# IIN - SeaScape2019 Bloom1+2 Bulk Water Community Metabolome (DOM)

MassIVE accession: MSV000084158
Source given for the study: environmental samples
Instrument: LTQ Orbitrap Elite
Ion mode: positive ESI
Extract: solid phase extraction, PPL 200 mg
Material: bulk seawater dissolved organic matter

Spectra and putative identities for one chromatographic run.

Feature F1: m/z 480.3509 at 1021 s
mz 215.1629 intens 5 (C12H23O3+)
mz 213.1471 intens 2
mz 173.1170 intens 2
mz 159.1376 intens 1
mz 157.1219 intens 100 (C9H17O2+)
mz 149.0232 intens 1
mz 133.0859 intens 1
mz 117.0903 intens 3
mz 115.0749 intens 64 (C6H11O2+)
mz 101.0954 intens 5 (C6H13O+)
mz 99.0800 intens 35 (C6H11O+)
mz 97.0643 intens 7 (C6H9O+)
mz 87.0797 intens 1
mz 87.0435 intens 1
mz 81.0695 intens 8 (C6H9+)
mz 75.0434 intens 2
mz 69.0696 intens 3
mz 59.0488 intens 9 (C3H7O+)
mz 57.0331 intens 51 (C3H5O+)
Interpretation: C24H50NO8+; most likely C24H46O8 as [M+NH4]+. No structure assigned.

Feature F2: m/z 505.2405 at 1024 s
mz 505.2419 intens 5 (precursor)
mz 419.1694 intens 12 (C22H27O8+ (loss of C5H10O))
mz 407.2413 intens 5 (C23H35O6+ (loss of C4H2O3))
mz 321.1685 intens 100 (C18H25O5+)
mz 303.1578 intens 12 (C18H23O4+)
mz 253.1062 intens 69 (C13H17O5+)
mz 253.0727 intens 3
mz 235.0957 intens 54 (C13H15O4+)
mz 217.0851 intens 31 (C13H13O3+)
mz 185.0801 intens 10 (C9H13O4+)
mz 185.0438 intens 6 (C8H9O5+)
mz 167.0700 intens 1
mz 167.0333 intens 28 (C8H7O4+)
mz 149.0228 intens 44 (C8H5O3+)
mz 117.0179 intens 3
mz 104.1067 intens 2
mz 99.0069 intens 2
mz 87.0799 intens 4
mz 69.0695 intens 23 (C5H9+)
Interpretation: Ion formula probably C27H37O9+.

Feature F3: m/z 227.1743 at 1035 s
mz 227.1750 intens 100 (precursor)
mz 209.1644 intens 21 (C12H21N2O+ (loss of H2O))
mz 185.1316 intens 1
mz 171.1170 intens 1
mz 114.0910 intens 3 (C6H12NO+)
mz 100.1117 intens 10 (C6H14N+)
mz 96.0804 intens 2 (C6H10N+)
Interpretation: C12H23N2O2+; most likely C12H22N2O2 as [M+H]+. No structure assigned.
Structure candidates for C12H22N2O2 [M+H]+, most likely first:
1,8-diazacyclotetradeca-7,14-diene-7,14-diol, OC1=NCCCCCC(O)=NCCCCC1: 41%
1,8-diazacyclotetradecane-2,7-dione, O=C1CCCCC(=O)NCCCCCCN1: 11%
6-(3,4,5,6-tetrahydro-2H-azepin-7-ylamino)hexanoic acid, O=C(O)CCCCCNC1=NCCCCC1: 6%
none of these: 42%

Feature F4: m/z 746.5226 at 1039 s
mz 189.1118 intens 4
mz 175.1326 intens 4
mz 149.0805 intens 1
mz 131.0699 intens 100 (C6H11O3+)
mz 117.0906 intens 14 (C6H13O2+)
mz 115.0751 intens 2
mz 103.0750 intens 9 (C5H11O2+)
mz 99.0801 intens 1
mz 59.0488 intens 25 (C3H7O+)
mz 57.0332 intens 1
Interpretation: C36H76NO14+; most likely C36H72O14 as [M+NH4]+. No structure assigned. Class: Organooxygen compounds.
Structure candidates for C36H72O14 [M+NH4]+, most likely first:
CC(O)COC(C)COC(C)COC(C)COC(C)COC(C)COC(C)COC(C)COC(C)COC(C)COC(C)COCCC(=O)O: 16%
none of these: 84%

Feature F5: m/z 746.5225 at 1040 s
mz 189.1114 intens 4
mz 175.1324 intens 4 (C9H19O3+)
mz 149.0806 intens 1
mz 131.0699 intens 100 (C6H11O3+)
mz 117.0906 intens 12 (C6H13O2+)
mz 115.0749 intens 2
mz 103.0750 intens 10 (C5H11O2+)
mz 99.0799 intens 1
mz 59.0488 intens 24 (C3H7O+)
Interpretation: C36H76NO14+; most likely C36H72O14 as [M+NH4]+. No structure assigned. Class: Organooxygen compounds.
Structure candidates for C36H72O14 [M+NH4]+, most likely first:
CC(O)COC(C)COC(C)COC(C)COC(C)COC(C)COC(C)COC(C)COC(C)COC(C)COC(C)COCCC(=O)O: 16%
none of these: 84%

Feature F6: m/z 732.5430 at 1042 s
mz 467.1334 intens 2
mz 403.1786 intens 2
mz 233.1741 intens 6 (C12H25O4+)
mz 193.1457 intens 1
mz 175.1324 intens 24 (C9H19O3+)
mz 157.1226 intens 2
mz 135.1016 intens 4 (C6H15O3+)
mz 117.0906 intens 100 (C6H13O2+)
mz 115.0749 intens 14 (C6H11O2+)
mz 101.0955 intens 2
mz 99.0801 intens 7 (C6H11O+)
mz 97.0641 intens 2
mz 87.0438 intens 2
mz 81.0693 intens 1
mz 77.0593 intens 2
mz 59.0488 intens 88 (C3H7O+)
mz 57.0332 intens 7 (C3H5O+)
Interpretation: [M+NH4]+ of C36H74O13: PPG (12), CC(O)COC(C)COC(C)COC(C)COC(C)COC(C)COC(C)COC(C)COC(C)COC(C)COC(C)COC(C)CO. Class: Organooxygen compounds.
Structure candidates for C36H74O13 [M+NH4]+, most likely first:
PPG (12), CC(O)COC(C)COC(C)COC(C)COC(C)COC(C)COC(C)COC(C)COC(C)COC(C)COC(C)COC(C)CO: 94%
none of these: 6%

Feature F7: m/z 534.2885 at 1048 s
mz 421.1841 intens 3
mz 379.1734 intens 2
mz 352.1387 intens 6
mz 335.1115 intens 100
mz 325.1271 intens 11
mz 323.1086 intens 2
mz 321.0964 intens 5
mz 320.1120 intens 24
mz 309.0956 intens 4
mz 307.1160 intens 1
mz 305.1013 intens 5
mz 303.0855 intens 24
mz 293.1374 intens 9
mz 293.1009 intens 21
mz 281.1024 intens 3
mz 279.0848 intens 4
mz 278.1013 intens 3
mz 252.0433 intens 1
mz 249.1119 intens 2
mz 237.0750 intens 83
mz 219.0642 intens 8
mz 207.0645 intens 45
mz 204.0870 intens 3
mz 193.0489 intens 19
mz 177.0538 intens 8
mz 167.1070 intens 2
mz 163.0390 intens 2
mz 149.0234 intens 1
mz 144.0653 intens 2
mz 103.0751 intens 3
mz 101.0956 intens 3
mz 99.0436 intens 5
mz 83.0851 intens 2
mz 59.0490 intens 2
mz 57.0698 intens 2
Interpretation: Unknown.

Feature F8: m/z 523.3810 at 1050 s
mz 520.1368 intens 1
mz 403.3997 intens 1
mz 343.2457 intens 2
mz 341.0987 intens 2
mz 257.3048 intens 1
mz 177.1001 intens 1
mz 175.1323 intens 5 (C9H19O3+)
mz 157.1219 intens 95 (C9H17O2+)
mz 142.8428 intens 1
mz 137.1336 intens 1
mz 132.9011 intens 1
mz 117.0905 intens 24 (C6H13O2+)
mz 115.0750 intens 73 (C6H11O2+)
mz 104.0209 intens 1
mz 101.0955 intens 9 (C6H13O+)
mz 99.0800 intens 43 (C6H11O+)
mz 97.0645 intens 13 (C6H9O+)
mz 87.0436 intens 2
mz 81.0694 intens 21 (C6H9+)
mz 79.0538 intens 2
mz 75.0435 intens 2
mz 74.0616 intens 1
mz 71.0054 intens 1
mz 69.0695 intens 4 (C5H9+)
mz 59.0488 intens 39 (C3H7O+)
mz 57.0332 intens 100 (C3H5O+)
mz 56.0868 intens 1
Interpretation: Ion formula C27H55O9+; adduct and structure open.

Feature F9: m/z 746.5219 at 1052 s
mz 189.1114 intens 3
mz 175.1326 intens 3
mz 171.1012 intens 1
mz 149.0805 intens 1
mz 131.0698 intens 100 (C6H11O3+)
mz 117.0905 intens 10 (C6H13O2+)
mz 115.0748 intens 2
mz 103.0749 intens 13 (C5H11O2+)
mz 100.0751 intens 1
mz 85.0643 intens 1
mz 59.0488 intens 27 (C3H7O+)
Interpretation: C36H76NO14+; most likely C36H72O14 as [M+NH4]+. No structure assigned.
Structure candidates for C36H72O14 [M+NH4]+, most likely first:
CC(O)COC(C)COC(C)COC(C)COC(C)COC(C)COC(C)COC(C)COC(C)COC(C)COC(C)COCCC(=O)O: 16%
none of these: 84%

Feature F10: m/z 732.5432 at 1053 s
mz 621.1224 intens 1
mz 461.5160 intens 1
mz 331.9441 intens 1
mz 238.9021 intens 1
mz 233.1739 intens 8 (C12H25O4+)
mz 175.1324 intens 23 (C9H19O3+)
mz 157.1218 intens 5 (C9H17O2+)
mz 135.1015 intens 3
mz 117.0906 intens 100 (C6H13O2+)
mz 115.0750 intens 17 (C6H11O2+)
mz 101.0955 intens 3
mz 99.0799 intens 9 (C6H11O+)
mz 97.0644 intens 2
mz 87.0435 intens 4
mz 81.0695 intens 1
mz 77.0591 intens 1
mz 59.0488 intens 91 (C3H7O+)
mz 57.0332 intens 8 (C3H5O+)
Interpretation: [M+NH4]+ of C36H74O13: PPG (12), CC(O)COC(C)COC(C)COC(C)COC(C)COC(C)COC(C)COC(C)COC(C)COC(C)COC(C)COC(C)CO. Class: Organooxygen compounds.
Structure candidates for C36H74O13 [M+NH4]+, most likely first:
PPG (12), CC(O)COC(C)COC(C)COC(C)COC(C)COC(C)COC(C)COC(C)COC(C)COC(C)COC(C)COC(C)CO: 94%
none of these: 6%

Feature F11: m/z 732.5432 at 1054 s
mz 645.5256 intens 1
mz 455.9983 intens 1
mz 407.2466 intens 1
mz 398.4886 intens 1
mz 354.1873 intens 1
mz 343.1698 intens 1
mz 287.9919 intens 1
mz 266.2623 intens 1
mz 259.2971 intens 1
mz 235.2680 intens 1
mz 233.1735 intens 7 (C12H25O4+)
mz 196.1328 intens 2
mz 175.1323 intens 27 (C9H19O3+)
mz 173.1164 intens 1
mz 159.1373 intens 2
mz 157.1219 intens 7 (C9H17O2+)
mz 152.0638 intens 1
mz 135.1012 intens 3
mz 126.0545 intens 1
mz 117.0905 intens 100 (C6H13O2+)
mz 117.0539 intens 2
mz 115.0749 intens 19 (C6H11O2+)
mz 101.0954 intens 4
mz 100.0755 intens 1
mz 99.0800 intens 10 (C6H11O+)
mz 97.0638 intens 3
mz 87.0433 intens 3
mz 59.0488 intens 90 (C3H7O+)
mz 57.0331 intens 8 (C3H5O+)
Interpretation: [M+NH4]+ of C36H74O13: PPG (12), CC(O)COC(C)COC(C)COC(C)COC(C)COC(C)COC(C)COC(C)COC(C)COC(C)COC(C)COC(C)CO. Class: Organooxygen compounds.
Structure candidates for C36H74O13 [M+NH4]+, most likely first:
PPG (12), CC(O)COC(C)COC(C)COC(C)COC(C)COC(C)COC(C)COC(C)COC(C)COC(C)COC(C)COC(C)CO: 93%
none of these: 7%

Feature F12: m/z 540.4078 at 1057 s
mz 470.9148 intens 1
mz 279.8077 intens 1
mz 274.2979 intens 1
mz 273.2056 intens 1
mz 251.1855 intens 2
mz 240.0220 intens 1
mz 215.1642 intens 3
mz 191.0803 intens 1
mz 175.1324 intens 3
mz 170.0451 intens 1
mz 157.1220 intens 100 (C9H17O2+)
mz 151.0711 intens 1
mz 117.0906 intens 15 (C6H13O2+)
mz 115.0750 intens 38 (C6H11O2+)
mz 101.0958 intens 6 (C6H13O+)
mz 99.0800 intens 41 (C6H11O+)
mz 97.0644 intens 4 (C6H9O+)
mz 87.0437 intens 1
mz 81.0695 intens 9 (C6H9+)
mz 59.0488 intens 14 (C3H7O+)
mz 57.0332 intens 43 (C3H5O+)
Interpretation: C27H58NO9+; most likely C27H54O9 as [M+NH4]+. No structure assigned. Class: Organooxygen compounds.
Structure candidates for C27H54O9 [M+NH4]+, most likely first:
C=CCOCC(C)OCC(C)OCC(C)OCC(C)OCC(C)OCC(C)OCC(C)OCC(C)O (in silico): 19%
C=CCOC(C)COC(C)COC(C)COC(C)COC(C)COC(C)COC(C)COC(C)CO (in silico): 3%
none of these: 78%

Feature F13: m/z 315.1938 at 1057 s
mz 315.1950 intens 100 (precursor)
mz 297.1848 intens 1
mz 297.1251 intens 1
mz 273.1480 intens 2 (C17H21O3+ (loss of C3H6))
mz 269.1895 intens 13 (C19H25O+ (loss of CH2O2))
mz 251.1794 intens 1 (C19H23+ (loss of CH2O2 + H2O))
mz 227.1774 intens 2
mz 227.1425 intens 5 (C16H19O+ (loss of C4H8O2))
mz 213.1267 intens 2 (C15H17O+)
mz 209.1322 intens 1 (C16H17+)
mz 199.1115 intens 4 (C14H15O+)
mz 187.1113 intens 82 (C13H15O+)
mz 147.0801 intens 2 (C10H11O+)
mz 145.0645 intens 1 (C10H9O+)
mz 131.0855 intens 1 (C10H11+)
Interpretation: Neutral formula C20H26O3 ([M+H]+); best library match 1,4a-dimethyl-9-oxo-7-propan-2-yl-3,4,10,10a-tetrahydro-2H-phenanthrene-1-carboxylic acid, SMILES CC(C)c1ccc2c(c1)C(=O)CC1C(C)(C(=O)O)CCCC21C. Compound class: Lipids and lipid-like molecules / Prenol lipids.

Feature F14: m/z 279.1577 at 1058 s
mz 205.1032 intens 3
mz 197.1279 intens 4
mz 193.0481 intens 7 (C10H9O4+ (loss of C6H14))
mz 191.0873 intens 4
mz 167.0329 intens 4 (C8H7O4+)
mz 153.0898 intens 4 (C9H13O2+)
mz 149.0228 intens 100 (C8H5O3+)
Interpretation: C16H23O4+; most likely C16H22O4 as [M+H]+. No structure assigned. Class: Benzene and substituted derivatives.
Structure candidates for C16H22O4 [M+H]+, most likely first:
Diisobutyl phthalate, CC(C)COC(=O)c1ccccc1C(=O)OCC(C)C: 30%
Dibutyl phthalate, CCCCOC(=O)c1ccccc1C(=O)OCCCC: 6%
MEHP, CCCCC(CC)COC(=O)c1ccccc1C(=O)O: 3%
Octyl hydrogen phthalate, CCCCCCCCOC(=O)c1ccccc1C(=O)O: 3%
none of these: 58%

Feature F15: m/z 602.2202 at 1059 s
mz 567.1842 intens 4
mz 501.8716 intens 1
mz 469.1846 intens 28 (C26H29O8+)
mz 419.1688 intens 22 (C22H27O8+)
mz 408.4221 intens 2
mz 401.1221 intens 27 (C21H21O8+)
mz 401.0843 intens 1
mz 383.1117 intens 26 (C21H19O7+)
mz 351.1068 intens 9 (C17H19O8+)
mz 303.1577 intens 2
mz 253.1062 intens 5 (C13H17O5+)
mz 235.0960 intens 100 (C13H15O4+)
mz 219.0998 intens 1
mz 217.0855 intens 16 (C13H13O3+)
mz 199.0749 intens 4
mz 185.0804 intens 34 (C9H13O4+)
mz 167.0331 intens 5 (C8H7O4+)
mz 149.0230 intens 82 (C8H5O3+)
mz 99.0072 intens 5 (C4H3O3+)
mz 69.0695 intens 19 (C5H9+)
Interpretation: C30H36NO12+; most likely C30H32O12 as [M+NH4]+. No structure assigned.
Structure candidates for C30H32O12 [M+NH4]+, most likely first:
CC(C)(COC(=O)C=CC(=O)O)COC(=O)c1ccc(C(=O)OCC(C)(C)COC(=O)c2ccc(C(=O)O)cc2)cc1 (in silico): 12%
none of these: 88%

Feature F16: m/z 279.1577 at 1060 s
mz 261.2217 intens 7
mz 261.1853 intens 9
mz 261.1641 intens 8
mz 261.1257 intens 14
mz 253.0700 intens 10
mz 251.1428 intens 10
mz 251.1059 intens 6
mz 247.1689 intens 11
mz 247.1326 intens 5 (C15H19O3+ (loss of CH4O))
mz 243.1379 intens 5 (C16H19O2+ (loss of 2 H2O))
mz 237.1268 intens 11
mz 237.0893 intens 6
mz 233.1323 intens 7
mz 223.1320 intens 7 (C13H19O3+ (loss of C3H4O))
mz 221.0438 intens 5
mz 219.1732 intens 6
mz 219.1375 intens 9 (C14H19O2+ (loss of C2H4O2))
mz 219.1184 intens 10
mz 219.0997 intens 9
mz 205.1581 intens 10 (C14H21O+ (loss of C2H2O3))
mz 205.1041 intens 21
mz 197.1280 intens 18
mz 195.1164 intens 5 (C15H15+ (loss of CH8O4))
mz 193.0494 intens 31 (C10H9O4+ (loss of C6H14))
mz 191.1056 intens 6 (C12H15O2+ (loss of C4H8O2))
mz 191.0883 intens 19
mz 177.0736 intens 11
mz 167.0343 intens 6 (C8H7O4+)
mz 163.0571 intens 16
mz 159.1157 intens 7 (C12H15+)
mz 153.0906 intens 8 (C9H13O2+)
mz 151.1113 intens 9 (C10H15O+)
mz 149.0231 intens 100 (C8H5O3+)
mz 133.1002 intens 7 (C10H13+)
mz 121.1006 intens 8 (C9H13+)
mz 109.1009 intens 8 (C8H13+)
Interpretation: Ion formula C16H23O4+; adduct and structure open. Class: Benzene and substituted derivatives.
Structure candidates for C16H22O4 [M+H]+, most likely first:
Octyl hydrogen phthalate, CCCCCCCCOC(=O)c1ccccc1C(=O)O: 10%
2-Methyl butyl propyl phthalate, CCCOC(=O)c1ccccc1C(=O)OCC(C)CC: 5%
Diisobutyl phthalate, CC(C)COC(=O)c1ccccc1C(=O)OCC(C)C: 4%
none of these: 81%

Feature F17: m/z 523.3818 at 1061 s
mz 503.2950 intens 4
mz 493.7628 intens 2
mz 490.0759 intens 2
mz 475.1069 intens 2
mz 427.8355 intens 2
mz 365.2541 intens 3
mz 362.3299 intens 2
mz 341.0958 intens 11
mz 339.7932 intens 2
mz 323.0857 intens 4
mz 269.3324 intens 2
mz 261.1281 intens 4
mz 250.7479 intens 2
mz 233.9782 intens 2
mz 175.1317 intens 5 (C9H19O3+)
mz 172.8507 intens 2
mz 159.1370 intens 2
mz 157.1220 intens 100 (C9H17O2+)
mz 156.9223 intens 7
mz 135.0792 intens 2
mz 131.0546 intens 2
mz 117.0907 intens 20 (C6H13O2+)
mz 115.0750 intens 54 (C6H11O2+)
mz 112.8442 intens 2
mz 101.0951 intens 8 (C6H13O+)
mz 99.0801 intens 47 (C6H11O+)
mz 97.0645 intens 10 (C6H9O+)
mz 87.0438 intens 2
mz 86.0202 intens 2
mz 81.0695 intens 18 (C6H9+)
mz 79.0541 intens 2
mz 69.0695 intens 4 (C5H9+)
mz 64.0075 intens 3
mz 59.9112 intens 2
mz 59.0489 intens 44 (C3H7O+)
mz 57.0332 intens 96 (C3H5O+)
Interpretation: C27H55O9+; most likely C27H54O9 as [M+H]+. No structure assigned. Class: Organooxygen compounds.
Structure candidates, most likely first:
PPG (9), CC(O)COC(C)COC(C)COC(C)COC(C)COC(C)COC(C)COC(C)COC(C)CO as [M+H-H2O]+: 16%
C=CCOCC(C)OCC(C)OCC(C)OCC(C)OCC(C)OCC(C)OCC(C)OCC(C)O as [M+H]+ (in silico): 14%
C=CCOC(C)COC(C)COC(C)COC(C)COC(C)COC(C)COC(C)COC(C)CO as [M+H]+ (in silico): 3%
none of these: 67%

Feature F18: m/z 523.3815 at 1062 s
mz 507.8087 intens 3
mz 442.4967 intens 3
mz 428.3916 intens 2
mz 365.1396 intens 3
mz 356.2957 intens 3
mz 348.2563 intens 2
mz 344.8055 intens 3
mz 341.0961 intens 19
mz 332.9871 intens 3
mz 323.0879 intens 5
mz 317.6712 intens 3
mz 316.1185 intens 3
mz 315.8286 intens 2
mz 313.9989 intens 3
mz 261.1320 intens 6 (C12H21O6+)
mz 222.9028 intens 2
mz 215.1638 intens 3
mz 196.8840 intens 2
mz 175.1333 intens 6 (C9H19O3+)
mz 157.1220 intens 99 (C9H17O2+)
mz 156.9231 intens 11
mz 156.0889 intens 3
mz 149.8199 intens 2
mz 138.9581 intens 2
mz 124.0814 intens 2
mz 117.0908 intens 25 (C6H13O2+)
mz 115.0750 intens 67 (C6H11O2+)
mz 107.9731 intens 3
mz 101.0959 intens 11 (C6H13O+)
mz 99.0801 intens 50 (C6H11O+)
mz 97.0645 intens 14 (C6H9O+)
mz 81.0695 intens 20 (C6H9+)
mz 69.0700 intens 5 (C5H9+)
mz 59.0488 intens 52 (C3H7O+)
mz 57.0338 intens 100 (C3H5O+)
Interpretation: C27H55O9+; most likely C27H54O9 as [M+H]+. No structure assigned. Class: Organooxygen compounds.
Structure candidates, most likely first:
PPG (9), CC(O)COC(C)COC(C)COC(C)COC(C)COC(C)COC(C)COC(C)COC(C)CO as [M+H-H2O]+: 16%
C=CCOCC(C)OCC(C)OCC(C)OCC(C)OCC(C)OCC(C)OCC(C)OCC(C)O as [M+H]+ (in silico): 14%
C=CCOC(C)COC(C)COC(C)COC(C)COC(C)COC(C)COC(C)COC(C)CO as [M+H]+ (in silico): 3%
none of these: 67%
